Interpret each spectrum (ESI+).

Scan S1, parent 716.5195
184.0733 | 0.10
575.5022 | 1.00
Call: Composition C39H75NO8P+; not identified further. Class: Glycerophospholipids. Confidence 0.96. It comes off at 387 s.
Annotated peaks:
  184.0733 C5H15NO4P+
  575.5022 C37H67O4+ (loss of C2H8NO4P)

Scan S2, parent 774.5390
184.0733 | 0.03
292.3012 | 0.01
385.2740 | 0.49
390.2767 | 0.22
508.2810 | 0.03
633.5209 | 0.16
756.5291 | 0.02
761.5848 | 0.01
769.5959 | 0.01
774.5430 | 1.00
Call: Composition C45H77NO7P+; not identified further. Class: Glycerophospholipids. Confidence 1.00. It comes off at 401 s.
Annotated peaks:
  184.0733 C5H15NO4P+
  390.2767 C20H41NO4P+
  508.2810 C27H43NO6P+
  774.5430 precursor

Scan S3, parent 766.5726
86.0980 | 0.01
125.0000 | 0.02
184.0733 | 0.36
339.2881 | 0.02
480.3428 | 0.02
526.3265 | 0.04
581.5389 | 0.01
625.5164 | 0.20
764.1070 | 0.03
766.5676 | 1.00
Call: Lipid: PC O-36:5 (C44H80NO7P, [M+H]+). It comes off at 390 s.
Annotated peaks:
  125.0000 C2H6O4P+
  184.0733 C5H15NO4P+
  339.2881 C21H39O3+
  480.3428 C24H51NO6P+
  526.3265 C28H49NO6P+
  766.5676 precursor

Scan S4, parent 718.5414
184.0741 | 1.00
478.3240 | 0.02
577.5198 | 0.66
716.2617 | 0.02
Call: Composition C39H77NO8P+; not identified further. Class: Glycerophospholipids. Confidence 0.99. It comes off at 412 s.
Annotated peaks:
  184.0741 C5H15NO4P+
  577.5198 C37H69O4+ (loss of C2H8NO4P)

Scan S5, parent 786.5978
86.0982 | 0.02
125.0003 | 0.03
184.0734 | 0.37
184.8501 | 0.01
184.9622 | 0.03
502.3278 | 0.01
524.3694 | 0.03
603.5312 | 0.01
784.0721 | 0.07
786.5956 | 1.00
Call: Level 3: PC 36:2 | C44H84NO8P | [M+H]+. Only the total of carbons and double bonds is known. It comes off at 410 s.
Annotated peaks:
  125.0003 C2H6O4P+
  184.0734 C5H15NO4P+
  524.3694 C26H55NO7P+
  786.5956 precursor

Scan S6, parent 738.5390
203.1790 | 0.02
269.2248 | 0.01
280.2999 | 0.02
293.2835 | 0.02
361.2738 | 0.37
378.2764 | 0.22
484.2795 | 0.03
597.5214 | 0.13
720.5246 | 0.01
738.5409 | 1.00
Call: C42H77NO7P+; most likely C42H76NO7P as [M+H]+. No structure assigned. Class: Glycerophospholipids. Confidence 0.99. It comes off at 418 s.
Annotated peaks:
  203.1790 C15H23+
  280.2999 C19H38N+
  293.2835 C20H37O+
  361.2738 C23H37O3+
  378.2764 C19H41NO4P+
  597.5214 C40H69O3+ (loss of C2H8NO4P)
  738.5409 precursor

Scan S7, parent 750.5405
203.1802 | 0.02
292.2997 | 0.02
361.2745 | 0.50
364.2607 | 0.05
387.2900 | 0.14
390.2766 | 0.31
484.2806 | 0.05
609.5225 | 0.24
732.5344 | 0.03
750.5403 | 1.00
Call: C43H77NO7P+; most likely C43H76NO7P as [M+H]+. No structure assigned. Class: Glycerophospholipids. Confidence 0.99. It comes off at 407 s.
Annotated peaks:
  203.1802 C15H23+
  292.2997 C20H38N+
  361.2745 C23H37O3+
  364.2607 C18H39NO4P+
  387.2900 C25H39O3+
  390.2766 C20H41NO4P+
  484.2806 C25H43NO6P+
  732.5344 C43H75NO6P+ (loss of H2O)
  750.5403 precursor

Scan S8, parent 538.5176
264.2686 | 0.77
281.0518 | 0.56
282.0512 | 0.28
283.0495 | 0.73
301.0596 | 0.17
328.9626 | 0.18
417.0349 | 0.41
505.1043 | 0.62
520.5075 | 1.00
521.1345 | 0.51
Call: Lipid: Cer 18:1;O2/16:0 (C34H67NO3, [M+H]+). It comes off at 415 s.
Annotated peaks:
  264.2686 C18H34N+
  520.5075 C34H66NO2+ (loss of H2O)

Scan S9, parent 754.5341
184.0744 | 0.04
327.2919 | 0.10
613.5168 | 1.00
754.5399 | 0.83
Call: Lipid: PE 37:4 (C42H76NO8P, [M+H]+). It comes off at 402 s.
Annotated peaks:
  613.5168 C40H69O4+ (loss of C2H8NO4P)
  754.5399 precursor

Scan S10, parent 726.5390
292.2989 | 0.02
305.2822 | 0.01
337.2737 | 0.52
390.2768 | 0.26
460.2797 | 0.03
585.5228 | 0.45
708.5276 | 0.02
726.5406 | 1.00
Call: [M+H]+ of PE O-36:4, C41H76NO7P. Confidence 0.99. It comes off at 409 s.
Annotated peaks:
  337.2737 C21H37O3+
  390.2768 C20H41NO4P+
  585.5228 C39H69O3+ (loss of C2H8NO4P)
  726.5406 precursor

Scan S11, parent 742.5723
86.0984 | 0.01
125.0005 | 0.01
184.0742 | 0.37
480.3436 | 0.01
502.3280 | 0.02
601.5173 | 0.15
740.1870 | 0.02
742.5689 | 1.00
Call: Level 3: PC O-34:3 | C42H80NO7P | [M+H]+. It comes off at 392 s.
Annotated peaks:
  184.0742 C5H15NO4P+
  502.3280 C26H49NO6P+
  601.5173 C39H69O4+ (loss of C3H12NO3P)
  742.5689 precursor

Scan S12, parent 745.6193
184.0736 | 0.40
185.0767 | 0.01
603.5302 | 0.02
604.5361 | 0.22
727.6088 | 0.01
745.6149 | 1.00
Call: sphingomyelin; SM 37:1;O2; C42H85N2O6P; [M+H]+. It comes off at 415 s.
Annotated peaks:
  184.0736 C5H15NO4P+
  745.6149 precursor

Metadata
Organism: Homo sapiens
Study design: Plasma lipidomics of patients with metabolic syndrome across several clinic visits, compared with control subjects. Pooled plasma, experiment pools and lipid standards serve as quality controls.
Time: visit 4
Clinical group: metabolic syndrome
Material: plasma
Data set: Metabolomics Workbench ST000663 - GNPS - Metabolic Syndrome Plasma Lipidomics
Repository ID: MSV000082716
